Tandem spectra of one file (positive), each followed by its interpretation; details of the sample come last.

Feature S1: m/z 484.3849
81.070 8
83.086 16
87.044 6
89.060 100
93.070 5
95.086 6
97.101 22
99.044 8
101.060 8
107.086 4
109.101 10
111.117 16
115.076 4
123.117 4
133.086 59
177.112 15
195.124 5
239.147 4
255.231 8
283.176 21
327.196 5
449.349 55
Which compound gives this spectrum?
Likely formula C24H50O8 ([M+NH4]+, ion C24H54NO8+). RT 9.1 min.
Peak assignments: 81.070: C6H9+; 83.086: C6H11+; 87.044: C4H7O2+; 89.060: C4H9O2+; 93.070: C7H9+; 95.086: C7H11+; 97.101: C7H13+; 99.044: C5H7O2+; 101.060: C5H9O2+; 107.086: C8H11+; 109.101: C8H13+; 111.117: C8H15+; 115.076: C6H11O2+; 123.117: C9H15+; 133.086: C6H13O3+; 177.112: C8H17O4+; 195.124: C8H19O5+; 255.231: C16H31O2+; 283.176: C12H27O7+; 449.349: C24H49O7+ (loss of H2O + NH3)
Structure candidates for C24H50O8 [M+NH4]+, most likely first: CCCCCCCCCCC(O)COCCOCCOCCOCCOCCOCCO (48%); OCCCCCCCCCCCCOCCOCCOCCOCCOCCOCCO (4%); something else (48%)

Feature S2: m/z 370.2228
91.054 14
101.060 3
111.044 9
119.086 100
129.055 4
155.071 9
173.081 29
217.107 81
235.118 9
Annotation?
Composition C19H32NO6+; not identified further. RT 9.1 min.
Peak assignments: 91.054: C7H7+; 111.044: C6H7O2+; 119.086: C9H11+; 129.055: C6H9O3+; 155.071: C8H11O3+; 173.081: C8H13O4+; 217.107: C10H17O5+; 235.118: C10H19O6+

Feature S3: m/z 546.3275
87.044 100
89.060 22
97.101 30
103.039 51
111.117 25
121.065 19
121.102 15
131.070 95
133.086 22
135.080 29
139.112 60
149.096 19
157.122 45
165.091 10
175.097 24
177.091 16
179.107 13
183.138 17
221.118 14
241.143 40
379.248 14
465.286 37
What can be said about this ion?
Likely formula C27H44O10 ([M+NH4]+, ion C27H48NO10+). RT 9.2 min.
Peak assignments: 87.044: C4H7O2+; 89.060: C4H9O2+; 97.101: C7H13+; 103.039: C4H7O3+; 111.117: C8H15+; 121.065: C8H9O+; 121.102: C9H13+; 131.070: C6H11O3+; 133.086: C6H13O3+; 135.080: C9H11O+; 139.112: C9H15O+; 149.096: C10H13O+; 157.122: C9H17O2+; 165.091: C10H13O2+; 175.097: C8H15O4+; 177.091: C11H13O2+; 179.107: C11H15O2+; 183.138: C11H19O2+; 221.118: C13H17O3+; 241.143: C13H21O4+; 379.248: C22H35O5+; 465.286: C26H41O7+ (loss of CH7NO3)

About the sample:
Acquired on: Q Exactive
Run type: blank
Dataset: Moorea2021 Diel PearlJam Recharge
